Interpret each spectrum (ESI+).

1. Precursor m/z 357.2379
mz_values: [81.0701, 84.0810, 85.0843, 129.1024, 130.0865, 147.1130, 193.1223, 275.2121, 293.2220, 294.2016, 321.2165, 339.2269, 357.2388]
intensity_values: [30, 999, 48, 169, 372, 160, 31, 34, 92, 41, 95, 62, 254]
ion: ["C6H9+", "C5H10N+", null, "C6H13N2O+", "C6H12NO2+", "C6H15N2O2+", "C12H17O2+", null, null, null, null, null, "C18H33N2O5+ precursor"]
Assignment: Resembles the [M+H]+ spectrum of FA 11:1 amide of lysine (m/z 313.2486); the precursor differs by +CO2. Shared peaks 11, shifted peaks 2. Formula C18H32N2O5, [M+H]+. Reads as a carboxyl group added. The link is tentative. tR 3.3 min.

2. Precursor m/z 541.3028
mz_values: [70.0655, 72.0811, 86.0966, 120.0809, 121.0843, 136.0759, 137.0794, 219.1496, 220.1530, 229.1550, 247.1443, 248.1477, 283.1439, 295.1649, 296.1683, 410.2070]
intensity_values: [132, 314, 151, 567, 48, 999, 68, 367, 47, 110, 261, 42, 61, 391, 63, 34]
ion: ["C4H8N+", "C4H10N+", "C5H12N+", null, null, "C8H10NO+", null, "C13H19N2O+", null, "C11H21N2O3+", "C14H19N2O2+", null, "C17H19N2O2+", "C15H23N2O4+", null, null]
Assignment: Ion C29H41N4O6+, likely [M+H]+ of C29H40N4O6; structure open. Confidence 0.92. tR 3.0 min.
Ranked candidates for C29H40N4O6 [M+H]+: 12% CCC(C)C(NC(=O)C(Cc1ccc(O)cc1)NC(=O)C(Cc1ccccc1)NC(=O)C(N)C(C)C)C(=O)O (in silico); 88% something else

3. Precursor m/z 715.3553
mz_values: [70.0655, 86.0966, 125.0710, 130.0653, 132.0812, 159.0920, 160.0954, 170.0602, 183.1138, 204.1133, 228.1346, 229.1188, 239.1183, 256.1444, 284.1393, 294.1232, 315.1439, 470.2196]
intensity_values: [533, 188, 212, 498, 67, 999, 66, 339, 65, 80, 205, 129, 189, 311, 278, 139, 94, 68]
ion: ["C4H8N+", "C5H12N+", "C6H9N2O+", "C9H8N+", "C9H10N+", "C10H11N2+", null, "C11H8NO+", "C9H15N2O2+", "C11H14N3O+", "C10H18N3O3+", null, "C15H15N2O+", "C15H18N3O+", "C16H18N3O2+", "C17H16N3O2+", "C15H23O7+", null]
Assignment: Ion C37H47N8O7+, likely [M+H]+ of C37H46N8O7; structure open. Confidence 0.98. tR 3.2 min.

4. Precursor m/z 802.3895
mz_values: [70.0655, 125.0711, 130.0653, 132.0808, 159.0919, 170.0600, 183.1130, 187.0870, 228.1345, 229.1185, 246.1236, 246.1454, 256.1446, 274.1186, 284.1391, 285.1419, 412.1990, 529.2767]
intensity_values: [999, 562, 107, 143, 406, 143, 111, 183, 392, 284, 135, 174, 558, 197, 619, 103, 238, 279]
ion: ["C4H8N+", "C6H9N2O+", "C9H8N+", "C9H10N+", "C10H11N2+", "C11H8NO+", "C9H15N2O2+", "C11H11N2O+", "C10H18N3O3+", "C10H17N2O4+", "C13H16N3O2+", null, "C15H18N3O+", "C14H16N3O3+", "C16H18N3O2+", null, null, null]
Assignment: Ion C40H52N9O9+, likely [M+H]+ of C40H51N9O9; structure open. Confidence 0.91. tR 3.2 min.
Ranked candidates for C40H51N9O9 [M+H]+: 12% CC(C)C(NC(=O)C(CCC(N)=O)NC(=O)C(Cc1c[nH]c2ccccc12)NC(=O)C1CCCN1C(=O)C(Cc1c[nH]c2ccccc12)NC(=O)C(N)CO)C(=O)O (in silico); 88% something else

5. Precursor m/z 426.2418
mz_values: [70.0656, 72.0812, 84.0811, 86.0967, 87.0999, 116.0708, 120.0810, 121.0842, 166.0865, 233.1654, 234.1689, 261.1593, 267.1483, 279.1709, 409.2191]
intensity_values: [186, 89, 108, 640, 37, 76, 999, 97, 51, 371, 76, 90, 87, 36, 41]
ion: ["C4H8N+", "C4H10N+", "C5H10N+", "C5H12N+", null, "C5H10NO2+", null, null, "C9H12NO2+", "C14H21N2O+", null, "C15H21N2O2+", "C17H19N2O+", null, null]
Assignment: Ion C24H32N3O4+, likely [M+H]+ of C24H31N3O4; structure open. Confidence 0.99. tR 3.1 min.
Ranked candidates for C24H31N3O4 [M+H]+: 44% Ile-Phe-Phe, CCC(C)C(N)C(=O)NC(Cc1ccccc1)C(=O)NC(Cc1ccccc1)C(=O)O; 9% Leu-Phe-Phe, CC(C)CC(N)C(=O)NC(Cc1ccccc1)C(=O)NC(Cc1ccccc1)C(=O)O; 47% something else

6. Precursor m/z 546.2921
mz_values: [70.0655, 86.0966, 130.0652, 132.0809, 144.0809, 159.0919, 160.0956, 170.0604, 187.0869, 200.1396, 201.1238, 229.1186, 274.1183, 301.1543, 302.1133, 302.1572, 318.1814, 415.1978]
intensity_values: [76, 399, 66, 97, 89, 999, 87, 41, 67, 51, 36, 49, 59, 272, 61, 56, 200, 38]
ion: ["C4H8N+", "C5H12N+", "C9H8N+", "C9H10N+", "C10H10N+", "C10H11N2+", null, "C11H8NO+", "C11H11N2O+", "C9H18N3O2+", null, "C10H17N2O4+", "C14H16N3O3+", "C17H21N2O3+", "C15H16N3O4+", null, "C17H24N3O3+", null]
Assignment: Ion C27H40N5O7+, likely [M+H]+ of C27H39N5O7; structure open. Confidence 0.99. tR 3.0 min.

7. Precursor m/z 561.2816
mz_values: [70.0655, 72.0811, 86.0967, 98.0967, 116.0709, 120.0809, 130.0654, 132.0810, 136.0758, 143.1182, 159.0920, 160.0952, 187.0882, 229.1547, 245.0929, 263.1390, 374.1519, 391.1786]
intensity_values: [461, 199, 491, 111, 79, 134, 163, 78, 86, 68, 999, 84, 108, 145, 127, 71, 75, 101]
ion: ["C4H8N+", "C4H10N+", "C5H12N+", "C6H12N+", "C5H10NO2+", null, "C9H8N+", "C9H10N+", "C8H10NO+", "C7H15N2O+", "C10H11N2+", null, null, "C11H21N2O3+", "C13H13N2O3+", "C14H19N2O3+", null, null]
Assignment: Ion C30H37N6O5+, likely [M+H]+ of C30H36N6O5; structure open. Confidence 0.96. tR 3.1 min.

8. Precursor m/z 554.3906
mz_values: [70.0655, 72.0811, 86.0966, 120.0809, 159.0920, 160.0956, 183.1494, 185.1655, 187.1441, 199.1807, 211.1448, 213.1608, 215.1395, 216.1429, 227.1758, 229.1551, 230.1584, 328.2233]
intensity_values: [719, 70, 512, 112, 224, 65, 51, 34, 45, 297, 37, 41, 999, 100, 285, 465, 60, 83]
ion: ["C4H8N+", "C4H10N+", "C5H12N+", null, "C10H11N2+", null, "C10H19N2O+", null, "C9H19N2O2+", "C11H23N2O+", null, "C11H21N2O2+", "C10H19N2O3+", null, "C12H23N2O2+", "C11H21N2O3+", null, "C16H30N3O4+"]
Assignment: Ion C28H52N5O6+, likely [M+H]+ of C28H51N5O6; structure open. Likely class: Polypeptides. Confidence 0.97. tR 3.1 min.

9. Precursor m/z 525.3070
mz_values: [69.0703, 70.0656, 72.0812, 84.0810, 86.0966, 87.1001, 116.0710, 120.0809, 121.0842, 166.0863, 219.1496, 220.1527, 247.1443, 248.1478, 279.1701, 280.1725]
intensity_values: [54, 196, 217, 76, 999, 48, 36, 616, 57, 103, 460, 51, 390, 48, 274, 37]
ion: ["C5H9+", "C4H8N+", "C4H10N+", "C5H10N+", "C5H12N+", null, null, null, null, "C9H12NO2+", "C13H19N2O+", null, "C14H19N2O2+", null, "C15H23N2O3+", null]
Assignment: Ion formula C29H41N4O5+; adduct and structure open. Confidence 0.99. tR 3.3 min.

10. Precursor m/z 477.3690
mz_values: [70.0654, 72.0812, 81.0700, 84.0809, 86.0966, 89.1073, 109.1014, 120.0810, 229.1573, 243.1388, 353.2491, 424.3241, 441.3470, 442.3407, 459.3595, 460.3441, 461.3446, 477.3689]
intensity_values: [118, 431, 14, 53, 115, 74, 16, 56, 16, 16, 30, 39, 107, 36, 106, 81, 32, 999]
ion: ["C4H8N+", "C4H10N+", null, "C5H10N+", "C5H12N+", "C4H13N2+", null, null, null, null, null, null, "C28H45N2O2+ loss of 2 H2O", null, "C28H47N2O3+ loss of H2O", "C28H46NO4+ loss of NH3", null, "C28H49N2O4+ precursor"]
Assignment: Ion C28H49N2O4+, likely [M+H]+ of C28H48N2O4; structure open. Confidence 0.92. tR 3.2 min.
Ranked candidates for C28H48N2O4 [M+H]+: 15% CC(CCC(=O)NCCCCN)C1CCC2C3C(=O)C(O)C4CC(O)CCC4(C)C3CCC12C (in silico); 5% CC(CCC(=O)NCCCCN)C1CCC2C3C(O)CC4CC(=O)CCC4(C)C3CC(O)C12C (in silico); 80% something else

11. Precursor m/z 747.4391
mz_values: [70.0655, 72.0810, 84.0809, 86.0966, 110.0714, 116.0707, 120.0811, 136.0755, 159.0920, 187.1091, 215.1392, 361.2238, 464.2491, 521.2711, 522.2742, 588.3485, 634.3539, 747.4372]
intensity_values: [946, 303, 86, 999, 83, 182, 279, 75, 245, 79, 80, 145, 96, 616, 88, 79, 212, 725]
ion: ["C4H8N+", "C4H10N+", "C5H10N+", "C5H12N+", "C5H8N3+", "C5H10NO2+", null, "C8H10NO+", "C10H11N2+", "C11H16NaO+", "C10H19N2O3+", null, null, null, null, null, null, "C34H60N8NaO9+ precursor"]
Assignment: Ion C34H60N8NaO9+, likely [M+Na]+ of C34H60N8O9; structure open. Another ion of the same compound would help confirm this. Confidence 0.90. tR 3.1 min.

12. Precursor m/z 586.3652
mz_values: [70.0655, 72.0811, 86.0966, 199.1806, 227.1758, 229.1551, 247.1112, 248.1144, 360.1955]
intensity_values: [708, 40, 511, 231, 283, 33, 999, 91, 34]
ion: ["C4H8N+", null, "C5H12N+", "C11H23N2O+", "C12H23N2O2+", null, null, null, null]
Assignment: Ion C28H52N5O6S+, likely [M+H]+ of C28H51N5O6S; structure open. Confidence 0.99. tR 3.0 min.

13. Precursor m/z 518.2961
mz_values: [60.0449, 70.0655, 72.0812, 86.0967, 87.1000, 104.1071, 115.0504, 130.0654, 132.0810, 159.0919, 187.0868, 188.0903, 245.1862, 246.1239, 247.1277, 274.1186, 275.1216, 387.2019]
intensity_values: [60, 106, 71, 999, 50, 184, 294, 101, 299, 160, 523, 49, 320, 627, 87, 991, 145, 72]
ion: ["C2H6NO+", "C4H8N+", "C4H10N+", "C5H12N+", null, "C5H14NO+", "C4H7N2O2+", "C9H8N+", "C9H10N+", "C10H11N2+", "C11H11N2O+", null, "C12H25N2O3+", "C13H16N3O2+", null, "C14H16N3O3+", null, "C20H27N4O4+"]
Assignment: Ion C26H40N5O6+, likely [M+H]+ of C26H39N5O6; structure open. Likely class: Polypeptides. Confidence 1.00. tR 3.1 min.

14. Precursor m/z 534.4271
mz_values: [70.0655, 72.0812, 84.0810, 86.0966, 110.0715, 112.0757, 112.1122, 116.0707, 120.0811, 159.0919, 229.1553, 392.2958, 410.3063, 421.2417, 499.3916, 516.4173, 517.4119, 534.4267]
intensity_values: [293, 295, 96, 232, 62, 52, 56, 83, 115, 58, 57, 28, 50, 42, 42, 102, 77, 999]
ion: ["C4H8N+", "C4H10N+", "C5H10N+", "C5H12N+", "C5H8N3+", "C6H10NO+", "C7H14N+", "C5H10NO2+", null, "C10H11N2+", "C11H21N2O3+", null, null, null, "C31H51N2O3+ loss of H2O + NH3", "C31H54N3O3+ loss of H2O", null, "C31H56N3O4+ precursor"]
Assignment: Ion formula probably C31H56N3O4+. Confidence 0.53. tR 3.1 min.

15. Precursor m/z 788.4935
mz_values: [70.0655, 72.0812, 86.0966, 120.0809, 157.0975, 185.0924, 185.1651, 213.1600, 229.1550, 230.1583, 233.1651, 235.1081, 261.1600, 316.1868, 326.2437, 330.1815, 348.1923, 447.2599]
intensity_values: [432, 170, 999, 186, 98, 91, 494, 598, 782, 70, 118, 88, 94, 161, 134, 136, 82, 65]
ion: ["C4H8N+", "C4H10N+", "C5H12N+", null, "C7H13N2O2+", "C8H13N2O3+", "C10H21N2O+", "C11H21N2O2+", "C11H21N2O3+", null, "C14H21N2O+", "C12H15N2O3+", "C15H21N2O2+", null, "C17H32N3O3+", "C18H24N3O3+", null, null]
Assignment: Ion C40H66N7O9+, likely [M+H]+ of C40H65N7O9; structure open. Confidence 0.98. tR 3.4 min.

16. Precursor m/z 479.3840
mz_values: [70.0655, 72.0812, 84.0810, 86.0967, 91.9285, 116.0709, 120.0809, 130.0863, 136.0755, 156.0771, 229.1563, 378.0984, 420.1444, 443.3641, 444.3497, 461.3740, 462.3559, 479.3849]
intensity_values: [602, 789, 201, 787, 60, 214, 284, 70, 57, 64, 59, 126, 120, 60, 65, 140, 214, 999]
ion: ["C4H8N+", "C4H10N+", "C5H10N+", "C5H12N+", null, "C5H10NO2+", null, "C6H12NO2+", "C8H10NO+", null, null, null, null, "C28H47N2O2+ loss of 2 H2O", "C28H46NO3+ loss of H2O + NH3", "C28H49N2O3+ loss of H2O", null, "C28H51N2O4+ precursor"]
Assignment: Ion C28H51N2O4+, likely [M+H]+ of C28H50N2O4; structure open. Confidence 0.88. tR 3.1 min.
Ranked candidates for C28H50N2O4 [M+H]+: 15% CC(CCC(=O)NCCCCN)C1CCC2C3C(O)C(O)C4CC(O)CCC4(C)C3CCC12C (in silico); 85% something else

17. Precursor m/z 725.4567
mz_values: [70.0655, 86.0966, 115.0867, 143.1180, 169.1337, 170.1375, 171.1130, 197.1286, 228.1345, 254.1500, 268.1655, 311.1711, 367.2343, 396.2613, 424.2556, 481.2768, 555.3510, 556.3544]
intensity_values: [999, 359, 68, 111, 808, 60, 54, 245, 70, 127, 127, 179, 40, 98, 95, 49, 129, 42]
ion: ["C4H8N+", "C5H12N+", "C5H11N2O+", "C7H15N2O+", "C9H17N2O+", null, "C8H15N2O2+", "C10H17N2O2+", "C10H18N3O3+", "C12H20N3O3+", "C13H22N3O3+", null, null, null, null, "C22H37N6O6+", null, null]
Assignment: Ion C34H61N8O9+, likely [M+H]+ of C34H60N8O9; structure open. Confidence 0.97. tR 3.0 min.

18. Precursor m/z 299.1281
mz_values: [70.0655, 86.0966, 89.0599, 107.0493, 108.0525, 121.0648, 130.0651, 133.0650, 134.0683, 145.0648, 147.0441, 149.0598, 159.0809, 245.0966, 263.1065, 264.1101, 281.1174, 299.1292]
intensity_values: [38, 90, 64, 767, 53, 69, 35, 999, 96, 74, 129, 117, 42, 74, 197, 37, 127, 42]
ion: [null, null, null, "C7H7O+ (*Cc1cccc(O)c1)", null, "C8H9O+", null, "C9H9O+", null, "C10H9O+", null, "C9H9O2+", "C11H11O+", "C18H13O+ loss of 3 H2O", "C18H15O2+ loss of 2 H2O", null, "C18H17O3+ loss of H2O", "C18H19O4+ precursor"]
Assignment: C18H18O4, seen as [M+H]+. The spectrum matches Enterolactone, O=C1OCC(Cc2cccc(O)c2)C1Cc1cccc(O)c1 (MSI level 2). No standard was run, so an isomer is possible. tR 3.1 min.

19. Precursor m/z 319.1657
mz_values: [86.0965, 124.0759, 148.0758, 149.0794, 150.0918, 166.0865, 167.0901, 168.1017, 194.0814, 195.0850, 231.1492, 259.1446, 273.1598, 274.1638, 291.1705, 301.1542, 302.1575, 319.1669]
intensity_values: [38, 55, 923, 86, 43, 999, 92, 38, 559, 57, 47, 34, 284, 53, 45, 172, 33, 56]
ion: [null, "C7H10NO+", "C9H10NO+", null, "C9H12NO+", "C9H12NO2+", null, null, "C10H12NO3+", null, "C14H19N2O+ loss of C3H4O3", null, "C16H21N2O2+ loss of CH2O2", null, "C16H23N2O3+ loss of CO", "C17H21N2O3+ loss of H2O", null, "C17H23N2O4+ precursor"]
Assignment: Ion C17H23N2O4+, likely [M+H]+ of C17H22N2O4; structure open. Confidence 0.96. tR 3.0 min.

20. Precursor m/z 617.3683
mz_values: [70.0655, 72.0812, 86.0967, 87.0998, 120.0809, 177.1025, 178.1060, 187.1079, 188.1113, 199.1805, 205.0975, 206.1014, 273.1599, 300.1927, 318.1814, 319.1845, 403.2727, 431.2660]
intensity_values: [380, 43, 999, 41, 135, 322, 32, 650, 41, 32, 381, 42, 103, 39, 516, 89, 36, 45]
ion: ["C4H8N+", "C4H10N+", "C5H12N+", null, null, "C10H13N2O+", null, "C8H15N2O3+", null, null, "C11H13N2O2+", null, "C16H21N2O2+", null, "C17H24N3O3+", null, null, "C23H35N4O4+"]
Assignment: Ion C31H49N6O7+, likely [M+H]+ of C31H48N6O7; structure open. Likely class: Polypeptides. Confidence 0.96. tR 3.0 min.

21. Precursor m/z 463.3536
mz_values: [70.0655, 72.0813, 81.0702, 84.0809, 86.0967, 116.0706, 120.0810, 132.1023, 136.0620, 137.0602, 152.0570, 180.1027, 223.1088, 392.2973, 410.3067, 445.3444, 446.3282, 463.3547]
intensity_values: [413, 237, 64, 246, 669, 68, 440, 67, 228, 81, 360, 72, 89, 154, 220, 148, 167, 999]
ion: ["C4H8N+", "C4H10N+", "C6H9+", "C5H10N+", "C5H12N+", "C5H10NO2+", null, "C6H14NO2+", null, "C8H9O2+", null, "C10H14NO2+", "C11H15N2O3+", null, "C27H40NO2+ loss of 2 H2O + NH3", "C27H45N2O3+ loss of H2O", "C27H44NO4+ loss of NH3", "C27H47N2O4+ precursor"]
Assignment: C27H47N2O4+ fits the precursor and fragments; [M+H]+ of C27H46N2O4. Structure not assigned. tR 3.4 min.

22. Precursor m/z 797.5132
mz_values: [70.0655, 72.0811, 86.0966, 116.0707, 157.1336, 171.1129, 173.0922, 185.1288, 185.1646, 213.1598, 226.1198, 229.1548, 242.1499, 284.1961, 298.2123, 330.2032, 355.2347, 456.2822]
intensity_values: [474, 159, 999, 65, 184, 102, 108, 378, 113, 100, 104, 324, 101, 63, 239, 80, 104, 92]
ion: ["C4H8N+", "C4H10N+", "C5H12N+", "C5H10NO2+", "C8H17N2O+", "C8H15N2O2+", "C7H13N2O3+", "C9H17N2O2+", "C10H21N2O+", "C11H21N2O2+", "C10H16N3O3+", "C11H21N2O3+", "C11H20N3O3+", null, "C15H28N3O3+", null, null, null]
Assignment: Ion C38H69N8O10+, likely [M+H]+ of C38H68N8O10; structure open. Confidence 0.91. tR 3.0 min.

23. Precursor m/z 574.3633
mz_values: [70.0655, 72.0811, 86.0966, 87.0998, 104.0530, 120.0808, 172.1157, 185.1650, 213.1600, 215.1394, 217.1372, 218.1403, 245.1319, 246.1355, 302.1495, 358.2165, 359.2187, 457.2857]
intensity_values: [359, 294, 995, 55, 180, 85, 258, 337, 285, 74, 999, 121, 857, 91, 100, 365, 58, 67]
ion: ["C4H8N+", "C4H10N+", "C5H12N+", null, "C4H10NS+", null, "C9H18NS+", "C10H21N2O+", "C11H21N2O2+", "C10H19N2O3+", "C10H21N2OS+", null, null, null, null, "C17H32N3O3S+", null, "C22H41N4O4S+"]
Assignment: Ion C27H52N5O6S+, likely [M+H]+ of C27H51N5O6S; structure open. Likely class: Carboxylic acids and derivatives. Confidence 0.98. tR 3.0 min.

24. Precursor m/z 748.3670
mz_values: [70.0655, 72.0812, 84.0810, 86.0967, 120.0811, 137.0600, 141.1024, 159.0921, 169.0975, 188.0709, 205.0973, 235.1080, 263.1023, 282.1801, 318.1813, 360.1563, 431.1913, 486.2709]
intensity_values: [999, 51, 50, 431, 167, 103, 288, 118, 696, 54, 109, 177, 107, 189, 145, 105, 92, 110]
ion: ["C4H8N+", "C4H10N+", "C5H10N+", "C5H12N+", null, "C8H9O2+", "C7H13N2O+", "C10H11N2+", "C8H13N2O2+", "C11H10NO2+", "C11H13N2O2+", "C12H15N2O3+", "C13H15N2O4+", null, "C17H24N3O3+", null, null, null]
Assignment: Ion C38H50N7O9+, likely [M+H]+ of C38H49N7O9; structure open. Likely class: Polypeptides. Confidence 0.99. tR 3.4 min.
Ranked candidates for C38H49N7O9 [M+H]+: 13% CC(C)CC(NC(=O)C(C)NC(=O)C1CCCN1C(=O)C(Cc1ccccc1)NC(=O)C(N)CC(=O)O)C(=O)NC(Cc1c[nH]c2ccccc12)C(=O)O (in silico); 87% something else

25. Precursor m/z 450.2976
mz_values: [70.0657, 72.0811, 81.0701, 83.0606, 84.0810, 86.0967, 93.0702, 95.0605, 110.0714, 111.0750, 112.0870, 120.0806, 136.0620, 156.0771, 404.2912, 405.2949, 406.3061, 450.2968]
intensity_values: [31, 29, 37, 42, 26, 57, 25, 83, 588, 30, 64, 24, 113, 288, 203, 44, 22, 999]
ion: [null, null, "C6H9+", "C4H7N2+", null, null, null, "C5H7N2+", "C5H8N3+", null, "C5H10N3+", null, null, "C6H10N3O2+", "C23H38N3O3+ loss of CH2O2", null, null, "C24H40N3O5+ precursor"]
Assignment: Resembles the [M+H]+ spectrum of FA 18:2 amide of histidine (m/z 418.3064); the precursor differs by +O2. (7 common, 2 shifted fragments) So [M+H]+ of C24H39N3O5. The formula is firmer than the structure. tR 3.3 min.

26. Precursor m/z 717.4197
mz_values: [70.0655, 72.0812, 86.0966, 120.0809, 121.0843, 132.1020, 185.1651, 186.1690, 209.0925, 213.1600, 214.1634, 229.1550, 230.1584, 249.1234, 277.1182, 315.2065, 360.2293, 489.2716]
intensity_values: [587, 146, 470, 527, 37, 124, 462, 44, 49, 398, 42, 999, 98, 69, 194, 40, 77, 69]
ion: ["C4H8N+", "C4H10N+", "C5H12N+", null, null, "C6H14NO2+", "C10H21N2O+", null, "C10H13N2O3+", "C11H21N2O2+", null, "C11H21N2O3+", null, "C13H17N2O3+", "C14H17N2O4+", "C19H27N2O2+", "C20H30N3O3+", "C25H37N4O6+"]
Assignment: Ion C36H57N6O9+, likely [M+H]+ of C36H56N6O9; structure open. Confidence 0.99. tR 3.1 min.

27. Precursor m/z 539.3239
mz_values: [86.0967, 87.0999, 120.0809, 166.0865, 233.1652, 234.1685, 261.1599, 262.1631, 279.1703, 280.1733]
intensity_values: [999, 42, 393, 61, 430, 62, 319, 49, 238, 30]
ion: ["C5H12N+", null, null, "C9H12NO2+", "C14H21N2O+", null, "C15H21N2O2+", null, "C15H23N2O3+", null]
Assignment: Ion formula C30H43N4O5+; adduct and structure open. Confidence 1.00. tR 3.4 min.

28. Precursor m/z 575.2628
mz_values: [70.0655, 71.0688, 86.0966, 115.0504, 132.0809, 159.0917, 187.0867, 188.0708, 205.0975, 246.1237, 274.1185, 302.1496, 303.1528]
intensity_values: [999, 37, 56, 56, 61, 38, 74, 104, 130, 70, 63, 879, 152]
ion: ["C4H8N+", null, "C5H12N+", "C4H7N2O2+", "C9H10N+", null, "C11H11N2O+", "C11H10NO2+", "C11H13N2O2+", "C13H16N3O2+", "C14H16N3O3+", "C16H20N3O3+", null]
Assignment: Ion formula C30H35N6O6+; adduct and structure open. Confidence 0.98. tR 3.0 min.

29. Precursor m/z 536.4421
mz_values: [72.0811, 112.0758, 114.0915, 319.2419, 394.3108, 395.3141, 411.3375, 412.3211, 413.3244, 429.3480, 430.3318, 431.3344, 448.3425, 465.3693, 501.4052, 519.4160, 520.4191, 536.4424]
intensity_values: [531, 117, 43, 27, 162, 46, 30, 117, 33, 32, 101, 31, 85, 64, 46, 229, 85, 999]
ion: ["C4H10N+", "C6H10NO+", "C6H12NO+", null, null, null, null, null, null, null, null, null, "C27H46NO4+ loss of C4H12N2", "C27H49N2O4+ loss of C4H9N", "C31H53N2O3+ loss of H2O + NH3", "C31H55N2O4+ loss of NH3", null, "C31H58N3O4+ precursor"]
Assignment: Ion C31H58N3O4+, likely [M+H]+ of C31H57N3O4; structure open. Likely class: Steroids and steroid derivatives. Confidence 0.95. tR 3.1 min.

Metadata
Species: Mus musculus
Mass spectrometer: QExactive
Preparation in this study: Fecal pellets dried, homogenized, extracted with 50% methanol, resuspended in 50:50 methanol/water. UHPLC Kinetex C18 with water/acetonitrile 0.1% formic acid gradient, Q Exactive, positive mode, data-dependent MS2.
Material: feces
Strain: DBA/2J
Time: 2 weeks
Project: Mouse Paroxetine administration
Tags: fecal metabolome, paroxetine, mouse
